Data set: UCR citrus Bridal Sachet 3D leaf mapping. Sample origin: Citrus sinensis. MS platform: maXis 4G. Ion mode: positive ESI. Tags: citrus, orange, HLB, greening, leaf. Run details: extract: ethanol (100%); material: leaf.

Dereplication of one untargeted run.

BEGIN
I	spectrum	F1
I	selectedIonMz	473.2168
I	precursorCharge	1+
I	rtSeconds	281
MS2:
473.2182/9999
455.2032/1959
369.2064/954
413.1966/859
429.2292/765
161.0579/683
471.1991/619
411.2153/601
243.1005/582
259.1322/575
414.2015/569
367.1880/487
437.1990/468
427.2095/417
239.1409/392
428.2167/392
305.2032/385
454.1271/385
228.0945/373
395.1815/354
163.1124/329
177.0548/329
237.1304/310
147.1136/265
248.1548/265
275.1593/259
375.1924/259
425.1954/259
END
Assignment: Tentative composition C26H33O8+. Confidence 0.83.

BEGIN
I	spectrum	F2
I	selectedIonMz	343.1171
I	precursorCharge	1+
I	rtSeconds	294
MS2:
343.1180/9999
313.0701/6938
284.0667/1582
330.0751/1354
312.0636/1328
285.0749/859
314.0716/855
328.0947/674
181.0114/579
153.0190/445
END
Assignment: Level 3: C19H18O6 | [M+H]+ | 6-Demethoxytangeretin or isomer | COc1ccc(-c2cc(=O)c3c(OC)cc(OC)c(OC)c3o2)cc1. (Phenylpropanoids and polyketides / Flavonoids)

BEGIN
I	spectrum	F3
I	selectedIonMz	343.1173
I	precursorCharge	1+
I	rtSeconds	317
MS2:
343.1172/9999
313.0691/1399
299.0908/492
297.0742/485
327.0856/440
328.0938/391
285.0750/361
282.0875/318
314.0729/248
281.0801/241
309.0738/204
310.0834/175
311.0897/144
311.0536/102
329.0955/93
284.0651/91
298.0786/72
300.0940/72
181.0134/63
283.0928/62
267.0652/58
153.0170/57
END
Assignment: C19H18O6, seen as [M+H]+. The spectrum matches Scutellarein tetramethyl ether, COc1ccc(-c2cc(=O)c3c(OC)c(OC)c(OC)cc3o2)cc1 (MSI level 2). Class: Flavonoids.

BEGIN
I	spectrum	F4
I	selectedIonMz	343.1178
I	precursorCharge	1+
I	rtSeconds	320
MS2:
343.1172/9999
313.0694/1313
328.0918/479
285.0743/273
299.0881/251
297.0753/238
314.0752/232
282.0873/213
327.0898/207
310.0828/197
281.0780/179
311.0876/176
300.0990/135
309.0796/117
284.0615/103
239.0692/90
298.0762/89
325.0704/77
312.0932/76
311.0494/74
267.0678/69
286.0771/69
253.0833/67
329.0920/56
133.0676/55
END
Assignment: [M+H]+ of C19H18O6. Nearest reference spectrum Scutellarein tetramethyl ether, COc1ccc(-c2cc(=O)c3c(OC)c(OC)c(OC)cc3o2)cc1; the fit is partial, so an isomer is as likely. Belongs to Flavonoids.

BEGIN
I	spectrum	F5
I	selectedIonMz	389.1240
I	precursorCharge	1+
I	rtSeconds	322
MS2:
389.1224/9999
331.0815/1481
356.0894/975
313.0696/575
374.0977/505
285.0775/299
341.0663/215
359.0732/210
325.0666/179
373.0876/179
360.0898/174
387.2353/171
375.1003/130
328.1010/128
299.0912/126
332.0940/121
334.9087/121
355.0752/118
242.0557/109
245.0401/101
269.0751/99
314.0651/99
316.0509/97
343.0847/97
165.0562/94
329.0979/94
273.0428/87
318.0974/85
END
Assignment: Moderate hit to Artemetin, COc1ccc(-c2oc3cc(OC)c(OC)c(O)c3c(=O)c2OC)cc1OC; C20H20O8 as [M+H]+. The formula is firmer than the structure. Class: Flavonoids.

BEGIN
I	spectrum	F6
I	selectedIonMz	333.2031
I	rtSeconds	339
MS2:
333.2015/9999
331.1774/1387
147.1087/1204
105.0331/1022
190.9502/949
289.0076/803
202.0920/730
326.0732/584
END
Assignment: No annotation.

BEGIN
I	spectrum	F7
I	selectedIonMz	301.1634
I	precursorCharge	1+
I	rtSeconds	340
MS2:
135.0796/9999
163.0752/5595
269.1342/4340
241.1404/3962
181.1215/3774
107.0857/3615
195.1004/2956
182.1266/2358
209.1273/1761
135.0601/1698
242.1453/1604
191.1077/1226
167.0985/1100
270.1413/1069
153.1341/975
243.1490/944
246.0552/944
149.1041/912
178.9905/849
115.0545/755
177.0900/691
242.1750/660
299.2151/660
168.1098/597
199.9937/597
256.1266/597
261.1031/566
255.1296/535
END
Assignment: Likely formula C15H24O6 ([M+H]+, ion C15H25O6+). Confidence 0.92.

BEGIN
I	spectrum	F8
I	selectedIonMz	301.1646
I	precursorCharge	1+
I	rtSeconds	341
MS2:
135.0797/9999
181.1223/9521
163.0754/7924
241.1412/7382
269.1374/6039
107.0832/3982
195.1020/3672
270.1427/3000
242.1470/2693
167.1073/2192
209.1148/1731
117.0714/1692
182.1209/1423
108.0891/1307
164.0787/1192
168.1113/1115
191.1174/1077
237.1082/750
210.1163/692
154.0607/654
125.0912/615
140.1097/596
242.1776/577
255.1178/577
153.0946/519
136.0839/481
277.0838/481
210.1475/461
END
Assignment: Likely formula C15H24O6 ([M+H]+, ion C15H25O6+). Confidence 0.96.

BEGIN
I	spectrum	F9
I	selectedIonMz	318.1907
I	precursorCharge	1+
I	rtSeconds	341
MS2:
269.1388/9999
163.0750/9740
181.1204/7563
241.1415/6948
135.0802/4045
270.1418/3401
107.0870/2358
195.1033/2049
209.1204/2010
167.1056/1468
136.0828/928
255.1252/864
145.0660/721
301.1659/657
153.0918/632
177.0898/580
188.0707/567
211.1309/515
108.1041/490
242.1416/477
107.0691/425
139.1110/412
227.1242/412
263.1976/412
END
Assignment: Likely formula C15H24O6 ([M+NH4]+, ion C15H28NO6+). Confidence 0.94.

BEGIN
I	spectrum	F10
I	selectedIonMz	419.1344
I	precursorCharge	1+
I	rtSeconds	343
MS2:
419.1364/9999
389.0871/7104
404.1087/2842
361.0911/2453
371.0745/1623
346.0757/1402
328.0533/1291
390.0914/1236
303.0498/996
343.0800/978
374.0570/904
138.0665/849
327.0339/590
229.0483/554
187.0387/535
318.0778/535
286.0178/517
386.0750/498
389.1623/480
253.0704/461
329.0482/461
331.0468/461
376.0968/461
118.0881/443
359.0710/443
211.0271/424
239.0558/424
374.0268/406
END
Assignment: [M+H]+ of C21H22O9: COc1ccc(-c2oc3c(OC)c(OC)c(OC)c(O)c3c(=O)c2OC)cc1OC, or an isomer much like it. Confidence 0.93.
Chance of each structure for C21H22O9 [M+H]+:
- Natsudaidain, COc1ccc(-c2oc3c(OC)c(OC)c(OC)c(OC)c3c(=O)c2O)cc1OC: 0.27
- COc1ccc(-c2oc3c(OC)c(OC)c(OC)c(O)c3c(=O)c2OC)cc1OC: 0.06
- 7-Hydroxy-3,3',4',5,6,8-hexamethoxyflavone, COc1ccc(-c2oc3c(OC)c(O)c(OC)c(OC)c3c(=O)c2OC)cc1OC: 0.03
- something else: 0.64

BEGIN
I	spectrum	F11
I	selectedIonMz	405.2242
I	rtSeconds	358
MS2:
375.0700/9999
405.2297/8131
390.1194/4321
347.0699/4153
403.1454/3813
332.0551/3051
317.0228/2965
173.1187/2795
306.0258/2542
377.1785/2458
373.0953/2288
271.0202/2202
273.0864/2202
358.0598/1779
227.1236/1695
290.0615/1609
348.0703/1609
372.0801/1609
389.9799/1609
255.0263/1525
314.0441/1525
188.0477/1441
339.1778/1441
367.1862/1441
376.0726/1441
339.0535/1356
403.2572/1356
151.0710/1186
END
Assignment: Unknown.

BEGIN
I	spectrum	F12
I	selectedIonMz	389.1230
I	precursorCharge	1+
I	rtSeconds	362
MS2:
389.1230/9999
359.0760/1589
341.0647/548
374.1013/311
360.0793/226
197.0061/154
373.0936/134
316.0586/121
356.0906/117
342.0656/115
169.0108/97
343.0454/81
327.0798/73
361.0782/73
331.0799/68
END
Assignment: Putatively 5-Demethylnobiletin (C20H20O8, [M+H]+): COc1ccc(-c2cc(=O)c3c(O)c(OC)c(OC)c(OC)c3o2)cc1OC Stereochemistry is not determined. Compound class: Flavonoids.

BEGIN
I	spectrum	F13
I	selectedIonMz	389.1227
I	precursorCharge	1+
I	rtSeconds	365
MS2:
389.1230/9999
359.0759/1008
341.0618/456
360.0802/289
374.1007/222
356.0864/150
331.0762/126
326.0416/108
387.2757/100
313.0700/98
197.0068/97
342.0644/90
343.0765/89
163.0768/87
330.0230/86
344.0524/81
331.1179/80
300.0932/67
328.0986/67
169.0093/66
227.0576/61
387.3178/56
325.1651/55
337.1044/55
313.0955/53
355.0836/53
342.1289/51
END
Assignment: C20H20O8, [M+H]+: 5-Demethylnobiletin or an isomer (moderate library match). COc1ccc(-c2cc(=O)c3c(O)c(OC)c(OC)c(OC)c3o2)cc1OC. Compound class: Phenylpropanoids and polyketides > Flavonoids.

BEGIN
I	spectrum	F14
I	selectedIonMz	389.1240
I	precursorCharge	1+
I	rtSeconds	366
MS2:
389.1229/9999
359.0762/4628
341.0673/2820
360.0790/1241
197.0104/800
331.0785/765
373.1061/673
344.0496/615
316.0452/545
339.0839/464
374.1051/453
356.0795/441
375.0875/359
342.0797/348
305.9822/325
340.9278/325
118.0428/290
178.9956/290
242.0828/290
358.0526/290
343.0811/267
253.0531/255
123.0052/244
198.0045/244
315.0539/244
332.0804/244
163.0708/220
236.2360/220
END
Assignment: Likely formula C20H20O8 ([M+H]+, ion C20H21O8+). Class: Flavonoids. Confidence 0.90.
Chance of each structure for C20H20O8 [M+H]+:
- UNII-8YB4C23QVN, COc1ccc(-c2cc(=O)c3c(OC)c(OC)c(O)c(OC)c3o2)cc1OC: 0.19
- 4'-hydroxy-3',5,6,7,8-pentamethoxyflavone, COc1cc(-c2cc(=O)c3c(OC)c(OC)c(OC)c(OC)c3o2)ccc1O: 0.08
- 5-Demethylnobiletin, COc1ccc(-c2cc(=O)c3c(O)c(OC)c(OC)c(OC)c3o2)cc1OC: 0.08
- COc1ccc(-c2cc(=O)c3c(OC)c(OC)c(OC)c(O)c3o2)cc1OC: 0.06
- something else: 0.59

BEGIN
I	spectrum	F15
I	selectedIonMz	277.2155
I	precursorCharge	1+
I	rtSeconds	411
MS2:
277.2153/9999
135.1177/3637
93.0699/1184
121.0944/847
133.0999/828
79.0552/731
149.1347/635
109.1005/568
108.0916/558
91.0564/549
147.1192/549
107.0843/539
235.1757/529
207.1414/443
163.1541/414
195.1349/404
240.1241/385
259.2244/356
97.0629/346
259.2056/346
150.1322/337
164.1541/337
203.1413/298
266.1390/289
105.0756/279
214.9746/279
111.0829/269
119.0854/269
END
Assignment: Composition C18H29O2+; not identified further. Confidence 0.91.
